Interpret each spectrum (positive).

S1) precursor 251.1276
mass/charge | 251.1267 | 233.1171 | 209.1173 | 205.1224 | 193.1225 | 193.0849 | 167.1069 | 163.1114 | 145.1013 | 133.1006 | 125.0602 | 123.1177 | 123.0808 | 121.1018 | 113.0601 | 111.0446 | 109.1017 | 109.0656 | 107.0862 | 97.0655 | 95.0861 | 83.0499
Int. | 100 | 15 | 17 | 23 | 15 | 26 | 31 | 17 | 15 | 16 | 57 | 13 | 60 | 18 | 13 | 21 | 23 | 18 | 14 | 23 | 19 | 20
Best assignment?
Unassigned. Retention time: 450 s.

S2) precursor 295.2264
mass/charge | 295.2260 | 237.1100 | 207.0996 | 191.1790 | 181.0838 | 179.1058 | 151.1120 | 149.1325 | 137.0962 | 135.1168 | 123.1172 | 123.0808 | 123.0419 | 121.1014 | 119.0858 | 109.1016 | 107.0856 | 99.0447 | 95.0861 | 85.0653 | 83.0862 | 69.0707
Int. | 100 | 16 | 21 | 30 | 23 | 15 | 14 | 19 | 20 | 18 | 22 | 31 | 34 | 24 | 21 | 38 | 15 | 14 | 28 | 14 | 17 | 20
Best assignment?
Composition C18H31O3+; not identified further. Estimated probability 1.00. Retention time: 349 s.
Annotated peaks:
69.0707 C5H9+
83.0862 C6H11+
85.0653 C5H9O+
95.0861 C7H11+
99.0447 C5H7O2+
107.0856 C8H11+
109.1016 C8H13+
119.0858 C9H11+
121.1014 C9H13+
123.1172 C9H15+
135.1168 C10H15+
137.0962 C9H13O+
149.1325 C11H17+
151.1120 C10H15O+
191.1790 C14H23+
295.2260 precursor

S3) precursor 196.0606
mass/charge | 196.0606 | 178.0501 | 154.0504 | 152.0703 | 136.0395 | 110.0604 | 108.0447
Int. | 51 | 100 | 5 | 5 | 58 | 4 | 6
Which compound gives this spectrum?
C9H10NO4+; most likely C9H9NO4 as [M+H]+. No structure assigned. Estimated probability 0.97. Retention time: 83 s.
Annotated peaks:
108.0447 C6H6NO+
136.0395 C7H6NO2+
152.0703 C8H10NO2+
154.0504 C7H8NO3+
178.0501 C9H8NO3+
196.0606 precursor

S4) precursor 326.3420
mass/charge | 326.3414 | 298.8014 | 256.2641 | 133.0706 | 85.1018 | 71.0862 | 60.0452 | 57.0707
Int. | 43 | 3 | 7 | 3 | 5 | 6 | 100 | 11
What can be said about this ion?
C21H44NO+; most likely C21H43NO as [M+H]+. No structure assigned. Estimated probability 0.92. Retention time: 526 s.
Annotated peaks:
57.0707 C4H9+
60.0452 C2H6NO+
71.0862 C5H11+
85.1018 C6H13+
256.2641 C16H34NO+
326.3414 precursor

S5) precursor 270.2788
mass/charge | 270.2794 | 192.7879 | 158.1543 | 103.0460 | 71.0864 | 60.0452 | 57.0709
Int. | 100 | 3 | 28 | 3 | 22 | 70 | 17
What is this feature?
C17H36NO+; most likely C17H35NO as [M+H]+. No structure assigned. Estimated probability 0.99. Retention time: 465 s.
Annotated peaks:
57.0709 C4H9+
60.0452 C2H6NO+
71.0864 C5H11+
158.1543 C9H20NO+
270.2794 precursor
Ranked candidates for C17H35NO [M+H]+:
N-pentadecylacetamide, CCCCCCCCCCCCCCCNC(C)=O: 8%
Capsi-amide, CC(=O)NCCCCCCCCCCCCC(C)C: 4%
not listed: 88%

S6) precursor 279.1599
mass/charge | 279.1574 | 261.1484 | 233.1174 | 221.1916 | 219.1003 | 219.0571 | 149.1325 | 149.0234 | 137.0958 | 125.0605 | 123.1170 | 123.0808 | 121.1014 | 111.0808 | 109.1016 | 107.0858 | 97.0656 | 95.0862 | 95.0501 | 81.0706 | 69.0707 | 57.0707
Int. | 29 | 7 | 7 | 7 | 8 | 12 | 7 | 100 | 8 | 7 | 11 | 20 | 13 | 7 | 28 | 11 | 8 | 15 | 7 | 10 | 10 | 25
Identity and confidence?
C16H23O4+; most likely C16H22O4 as [M+H]+. No structure assigned. Class: Benzene and substituted derivatives. Estimated probability 1.00. Retention time: 397 s.
Annotated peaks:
57.0707 C4H9+
69.0707 C5H9+
81.0706 C6H9+
95.0501 C6H7O+
95.0862 C7H11+
97.0656 C6H9O+
107.0858 C8H11+
109.1016 C8H13+
111.0808 C7H11O+
121.1014 C9H13+
123.1170 C9H15+
125.0605 C7H9O2+
137.0958 C9H13O+
149.0234 C8H5O3+
149.1325 C11H17+
233.1174 C14H17O3+
261.1484 C16H21O3+
279.1574 precursor
Ranked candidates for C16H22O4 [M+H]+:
Dibutyl phthalate, CCCCOC(=O)c1ccccc1C(=O)OCCCC: 20%
Diisobutyl phthalate, CC(C)COC(=O)c1ccccc1C(=O)OCC(C)C: 6%
Di-tert-butyl phthalate, CC(C)(C)OC(=O)c1ccccc1C(=O)OC(C)(C)C: 4%
ditert-butyl benzene-1,4-dicarboxylate, CC(C)(C)OC(=O)c1ccc(C(=O)OC(C)(C)C)cc1: 4%
not listed: 66%

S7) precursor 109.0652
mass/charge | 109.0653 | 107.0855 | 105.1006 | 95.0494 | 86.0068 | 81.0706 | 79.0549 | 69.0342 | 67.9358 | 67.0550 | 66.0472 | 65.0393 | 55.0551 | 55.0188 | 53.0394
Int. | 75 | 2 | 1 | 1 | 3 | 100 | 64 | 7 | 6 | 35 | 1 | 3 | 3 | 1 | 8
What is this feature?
Composition C7H9O+; not identified further. Estimated probability 1.00. Retention time: 185 s.
Annotated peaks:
53.0394 C4H5+
67.0550 C5H7+
69.0342 C4H5O+
79.0549 C6H7+
81.0706 C6H9+
109.0653 precursor

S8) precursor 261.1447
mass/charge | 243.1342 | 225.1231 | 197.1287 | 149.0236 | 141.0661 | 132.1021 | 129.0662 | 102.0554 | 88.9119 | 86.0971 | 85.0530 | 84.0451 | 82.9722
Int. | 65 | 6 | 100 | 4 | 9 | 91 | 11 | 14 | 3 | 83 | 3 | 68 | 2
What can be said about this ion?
C11H21N2O5+; most likely C11H20N2O5 as [M+H]+. No structure assigned. Class: Carboxylic acids and derivatives. Estimated probability 0.98. Retention time: 34 s.
Annotated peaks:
84.0451 C4H6NO+
86.0971 C5H12N+
102.0554 C4H8NO2+
129.0662 C5H9N2O2+
132.1021 C6H14NO2+
141.0661 C6H9N2O2+
197.1287 C10H17N2O2+
225.1231 C11H17N2O3+
243.1342 C11H19N2O4+
Ranked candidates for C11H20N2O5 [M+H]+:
Glu-Leu, CC(C)CC(NC(=O)C(N)CCC(=O)O)C(=O)O: 50%
glutamylisoleucine, CCC(C)C(NC(=O)C(N)CCC(=O)O)C(=O)O: 4%
not listed: 46%

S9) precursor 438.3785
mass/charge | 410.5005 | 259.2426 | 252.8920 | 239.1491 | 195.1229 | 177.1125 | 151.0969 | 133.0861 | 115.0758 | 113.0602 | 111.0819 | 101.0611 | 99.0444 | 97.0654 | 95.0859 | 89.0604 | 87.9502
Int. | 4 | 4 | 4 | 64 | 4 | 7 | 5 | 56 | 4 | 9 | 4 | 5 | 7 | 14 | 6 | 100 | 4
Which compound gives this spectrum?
C23H52NO6+; most likely C23H48O6 as [M+NH4]+. No structure assigned. Class: Organooxygen compounds. Estimated probability 0.95. Retention time: 440 s.
Annotated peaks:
95.0859 C7H11+
97.0654 C6H9O+
99.0444 C5H7O2+
113.0602 C6H9O2+
115.0758 C6H11O2+
151.0969 C6H15O4+
195.1229 C8H19O5+
239.1491 C10H23O6+
Ranked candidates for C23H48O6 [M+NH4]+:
2-[2-[2-[2-(2-tridecoxyethoxy)ethoxy]ethoxy]ethoxy]ethanol, CCCCCCCCCCCCCOCCOCCOCCOCCOCCO: 22%
CCCCCCCCCCCC(C)OCCOCCOCCOCCOCCO (in silico): 5%
not listed: 73%

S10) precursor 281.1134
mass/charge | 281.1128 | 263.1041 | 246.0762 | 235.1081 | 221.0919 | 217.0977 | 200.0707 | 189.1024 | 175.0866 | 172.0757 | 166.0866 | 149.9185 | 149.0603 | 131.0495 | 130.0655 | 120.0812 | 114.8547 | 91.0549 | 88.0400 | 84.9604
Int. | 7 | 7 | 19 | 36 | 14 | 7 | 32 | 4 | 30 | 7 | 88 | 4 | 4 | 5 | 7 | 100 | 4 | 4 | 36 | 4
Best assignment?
Putatively Asp-Phe (C13H16N2O5, [M+H]+): NC(CC(=O)O)C(=O)NC(Cc1ccccc1)C(=O)O. (Carboxylic acids and derivatives). Retention time: 51 s.
Annotated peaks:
88.0400 C3H6NO2+
91.0549 C7H7+ benzyl/tropylium
120.0812 C8H10N+ phenylalanine immonium
130.0655 C9H8N+
131.0495 C9H7O+
149.0603 C9H9O2+ (*C(Cc1ccccc1)C(=O)O)
166.0866 C9H12NO2+ (*NC(Cc1ccccc1)C(=O)O)
172.0757 C11H10NO+
175.0866 C10H11N2O+
200.0707 C12H10NO2+
217.0977 C12H13N2O2+
221.0919 C11H13N2O3+ (*C(N)C(=O)NC(Cc1ccccc1)C(=O)O)
235.1081 C12H15N2O3+
246.0762 C13H12NO4+
263.1041 C13H15N2O4+
281.1128 precursor

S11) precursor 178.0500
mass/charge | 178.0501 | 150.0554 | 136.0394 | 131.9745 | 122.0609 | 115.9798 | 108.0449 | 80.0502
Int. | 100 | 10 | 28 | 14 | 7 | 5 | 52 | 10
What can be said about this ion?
N-Acetyl Mesalazine, CC(=O)Nc1ccc(O)c(C(=O)O)c1; C9H9NO4, [M+H-H2O]+. No standard was run. Class: Benzene and substituted derivatives. Estimated probability 0.90. Retention time: 85 s.
Annotated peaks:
80.0502 C5H6N+
108.0449 C6H6NO+
122.0609 C7H8NO+
136.0394 C7H6NO2+
150.0554 C8H8NO2+
178.0501 precursor
Ranked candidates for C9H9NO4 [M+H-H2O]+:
N-Acetyl Mesalazine, CC(=O)Nc1ccc(O)c(C(=O)O)c1: 90%
not listed: 10%

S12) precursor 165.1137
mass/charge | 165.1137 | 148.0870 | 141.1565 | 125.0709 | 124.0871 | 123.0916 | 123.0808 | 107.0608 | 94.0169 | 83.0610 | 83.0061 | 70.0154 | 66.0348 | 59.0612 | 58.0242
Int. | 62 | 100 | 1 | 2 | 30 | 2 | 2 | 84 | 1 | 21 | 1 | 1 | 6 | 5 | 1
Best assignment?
Composition C8H13N4+; not identified further. Estimated probability 1.00. Retention time: 706 s.
Annotated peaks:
59.0612 C2H7N2+
66.0348 C4H4N+
83.0610 C4H7N2+
107.0608 C6H7N2+
124.0871 C6H10N3+
148.0870 C8H10N3+
165.1137 precursor

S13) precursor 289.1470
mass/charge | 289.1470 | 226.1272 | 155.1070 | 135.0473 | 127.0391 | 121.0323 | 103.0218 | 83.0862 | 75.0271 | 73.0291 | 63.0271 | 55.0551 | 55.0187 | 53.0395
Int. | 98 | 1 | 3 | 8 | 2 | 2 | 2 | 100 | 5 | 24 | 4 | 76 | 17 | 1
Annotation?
C14H25O4S+; most likely C14H25O4S as [M]+. No structure assigned. Estimated probability 0.96. Retention time: 705 s.
Annotated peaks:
55.0187 C3H3O+
55.0551 C4H7+
73.0291 C3H5O2+
75.0271 C3H7S+
83.0862 C6H11+
135.0473 C5H11O2S+
289.1470 precursor
Ranked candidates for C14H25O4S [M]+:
C=CC(=O)OCCCCCCOC(=O)CC[S+](C)C (in silico): 21%
not listed: 79%

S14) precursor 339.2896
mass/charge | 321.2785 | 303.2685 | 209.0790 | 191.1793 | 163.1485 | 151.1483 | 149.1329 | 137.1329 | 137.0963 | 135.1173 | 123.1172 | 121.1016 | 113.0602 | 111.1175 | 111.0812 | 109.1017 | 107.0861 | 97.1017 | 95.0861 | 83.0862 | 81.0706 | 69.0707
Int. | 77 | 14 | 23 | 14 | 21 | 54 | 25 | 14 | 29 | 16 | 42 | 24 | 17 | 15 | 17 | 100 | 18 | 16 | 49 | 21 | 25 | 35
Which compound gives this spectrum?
Composition C21H39O3+; not identified further. Estimated probability 0.99. Retention time: 424 s.
Annotated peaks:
69.0707 C5H9+
81.0706 C6H9+
83.0862 C6H11+
95.0861 C7H11+
97.1017 C7H13+
107.0861 C8H11+
109.1017 C8H13+
111.0812 C7H11O+
111.1175 C8H15+
113.0602 C6H9O2+
121.1016 C9H13+
123.1172 C9H15+
135.1173 C10H15+
137.0963 C9H13O+
137.1329 C10H17+
149.1329 C11H17+
151.1483 C11H19+
163.1485 C12H19+
191.1793 C14H23+
303.2685 C21H35O+

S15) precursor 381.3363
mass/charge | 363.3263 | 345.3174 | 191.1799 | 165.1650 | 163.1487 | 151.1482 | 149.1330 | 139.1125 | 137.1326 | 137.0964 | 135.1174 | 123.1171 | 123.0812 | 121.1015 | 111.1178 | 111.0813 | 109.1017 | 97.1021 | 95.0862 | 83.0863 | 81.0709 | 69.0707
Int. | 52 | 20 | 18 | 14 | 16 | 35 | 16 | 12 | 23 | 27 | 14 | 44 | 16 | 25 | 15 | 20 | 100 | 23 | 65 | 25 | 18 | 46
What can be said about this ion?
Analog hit: FA 22:1 | [M+H]+ | delta +42.0106 | +C2H2O. So [M+H]+ of C24H44O3. The scaffold is a hypothesis. Retention time: 471 s.
Annotated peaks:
69.0707 C5H9+
81.0709 C6H9+
83.0863 C6H11+
95.0862 C7H11+
97.1021 C7H13+
109.1017 C8H13+
111.0813 C7H11O+
111.1178 C8H15+
121.1015 C9H13+
123.1171 C9H15+
135.1174 C10H15+
137.0964 C9H13O+
137.1326 C10H17+
139.1125 C9H15O+
149.1330 C11H17+
151.1482 C11H19+
163.1487 C12H19+
165.1650 C12H21+
191.1799 C14H23+
363.3263 C24H43O2+

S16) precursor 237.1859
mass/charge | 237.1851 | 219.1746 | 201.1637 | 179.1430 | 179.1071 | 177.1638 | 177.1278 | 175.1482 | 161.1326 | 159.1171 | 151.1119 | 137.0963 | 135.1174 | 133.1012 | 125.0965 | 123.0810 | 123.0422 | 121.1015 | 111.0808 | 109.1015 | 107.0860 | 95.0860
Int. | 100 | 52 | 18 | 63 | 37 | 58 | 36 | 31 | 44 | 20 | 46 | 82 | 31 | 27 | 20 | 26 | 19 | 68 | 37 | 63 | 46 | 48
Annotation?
Composition C15H25O2+; not identified further. Class: Prenol lipids. Estimated probability 1.00. Retention time: 307 s.
Annotated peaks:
95.0860 C7H11+
107.0860 C8H11+
109.1015 C8H13+
111.0808 C7H11O+
121.1015 C9H13+
125.0965 C8H13O+
133.1012 C10H13+
135.1174 C10H15+
137.0963 C9H13O+
151.1119 C10H15O+
159.1171 C12H15+
161.1326 C12H17+
175.1482 C13H19+
177.1278 C12H17O+
177.1638 C13H21+
179.1071 C11H15O2+
179.1430 C12H19O+
201.1637 C15H21+
219.1746 C15H23O+
237.1851 precursor

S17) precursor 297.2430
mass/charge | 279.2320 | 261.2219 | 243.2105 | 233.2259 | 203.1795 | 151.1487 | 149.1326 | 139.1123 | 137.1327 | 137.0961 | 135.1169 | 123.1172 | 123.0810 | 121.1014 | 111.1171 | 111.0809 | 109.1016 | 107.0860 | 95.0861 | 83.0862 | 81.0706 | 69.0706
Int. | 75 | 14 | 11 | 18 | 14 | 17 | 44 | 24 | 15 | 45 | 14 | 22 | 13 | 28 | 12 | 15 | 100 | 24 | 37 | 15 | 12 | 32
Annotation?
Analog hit: FA 18:1 | [M+H-H2O]+ | delta +31.9898 | +O2. Ion formula C18H33O3+. The scaffold is a hypothesis. Retention time: 370 s.
Annotated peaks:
69.0706 C5H9+
81.0706 C6H9+
83.0862 C6H11+
95.0861 C7H11+
107.0860 C8H11+
109.1016 C8H13+
111.0809 C7H11O+
111.1171 C8H15+
121.1014 C9H13+
123.1172 C9H15+
135.1169 C10H15+
137.1327 C10H17+
139.1123 C9H15O+
149.1326 C11H17+
151.1487 C11H19+
279.2320 C18H31O2+

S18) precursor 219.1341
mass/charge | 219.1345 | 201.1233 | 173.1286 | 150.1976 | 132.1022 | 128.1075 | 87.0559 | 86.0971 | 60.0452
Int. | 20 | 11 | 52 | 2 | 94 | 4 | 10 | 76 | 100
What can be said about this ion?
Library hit: Serylleucine; C9H18N2O4; [M+H]+; CC(C)CC(NC(=O)C(N)CO)C(=O)O. No standard was run, so an isomer is possible. Belongs to Carboxylic acids and derivatives. Retention time: 30 s.
Annotated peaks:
60.0452 C2H6NO+
86.0971 C5H12N+
87.0559 C3H7N2O+
128.1075 C7H14NO+
132.1022 C6H14NO2+
173.1286 C8H17N2O2+
201.1233 C9H17N2O3+
219.1345 precursor

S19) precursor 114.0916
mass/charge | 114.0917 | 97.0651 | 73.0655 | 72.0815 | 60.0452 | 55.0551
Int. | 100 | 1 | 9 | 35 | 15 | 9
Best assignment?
Composition C6H12NO+; not identified further. Estimated probability 1.00. Retention time: 706 s.
Annotated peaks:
55.0551 C4H7+
60.0452 C2H6NO+
72.0815 C4H10N+
73.0655 C4H9O+
114.0917 precursor
Ranked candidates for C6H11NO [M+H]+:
2,4,4-Trimethyl-2-oxazoline, CC1=NC(C)(C)CO1: 26%
not listed: 74%

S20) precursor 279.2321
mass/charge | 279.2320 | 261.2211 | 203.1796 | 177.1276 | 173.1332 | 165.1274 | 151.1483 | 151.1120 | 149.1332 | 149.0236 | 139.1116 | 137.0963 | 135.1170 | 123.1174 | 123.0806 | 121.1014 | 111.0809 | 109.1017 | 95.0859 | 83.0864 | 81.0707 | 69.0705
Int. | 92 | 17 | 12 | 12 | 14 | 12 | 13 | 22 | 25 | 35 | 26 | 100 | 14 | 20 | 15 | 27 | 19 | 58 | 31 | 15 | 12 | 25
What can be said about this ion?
Composition C18H31O2+; not identified further. Estimated probability 0.99. Retention time: 369 s.
Annotated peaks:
69.0705 C5H9+
81.0707 C6H9+
83.0864 C6H11+
95.0859 C7H11+
109.1017 C8H13+
111.0809 C7H11O+
121.1014 C9H13+
123.1174 C9H15+
135.1170 C10H15+
137.0963 C9H13O+
139.1116 C9H15O+
149.1332 C11H17+
151.1120 C10H15O+
151.1483 C11H19+
165.1274 C11H17O+
177.1276 C12H17O+
203.1796 C15H23+
261.2211 C18H29O+
279.2320 precursor

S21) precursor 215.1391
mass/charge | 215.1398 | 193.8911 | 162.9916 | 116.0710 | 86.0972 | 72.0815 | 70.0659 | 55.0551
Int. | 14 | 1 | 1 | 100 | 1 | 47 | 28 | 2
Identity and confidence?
C10H18N2O3, seen as [M+H]+. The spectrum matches Valylproline, CC(C)C(N)C(=O)N1CCCC1C(=O)O (MSI level 2). (Organic acids and derivatives / Carboxylic acids and derivatives). Retention time: 23 s.
Annotated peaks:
55.0551 C4H7+
70.0659 C4H8N+ pyrrolinium (proline/pyrrolidine immonium)
72.0815 C4H10N+ valine immonium
86.0972 C5H12N+
116.0710 C5H10NO2+ (*N1CCCC1C(=O)O)
215.1398 precursor

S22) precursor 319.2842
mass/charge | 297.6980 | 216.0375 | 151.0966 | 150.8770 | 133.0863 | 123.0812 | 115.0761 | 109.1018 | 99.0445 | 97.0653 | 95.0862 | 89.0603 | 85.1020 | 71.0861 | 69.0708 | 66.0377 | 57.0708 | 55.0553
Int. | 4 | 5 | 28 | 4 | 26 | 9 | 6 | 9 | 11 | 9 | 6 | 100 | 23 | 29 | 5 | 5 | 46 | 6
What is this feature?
[M+H]+ of Triethylene Glycol Monododecyl Ether (C18H38O4); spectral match. CCCCCCCCCCCCOCCOCCOCCO Chain, branch and double-bond positions are not determined. Retention time: 387 s.
Annotated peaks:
57.0708 C4H9+
71.0861 C5H11+
85.1020 C6H13+
151.0966 C6H15O4+

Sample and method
Organism: Homo sapiens
Acquired on: Q Exactive
Preparation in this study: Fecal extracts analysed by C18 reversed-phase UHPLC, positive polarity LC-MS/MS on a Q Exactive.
Sample: material: feces; method: C18 RP-UHPLC, positive LC-MS/MS, Q Exactive; time: day 01
Dataset: SEED - Hyperbaric Follow-Up Nov 2020
Keywords: human, fecal
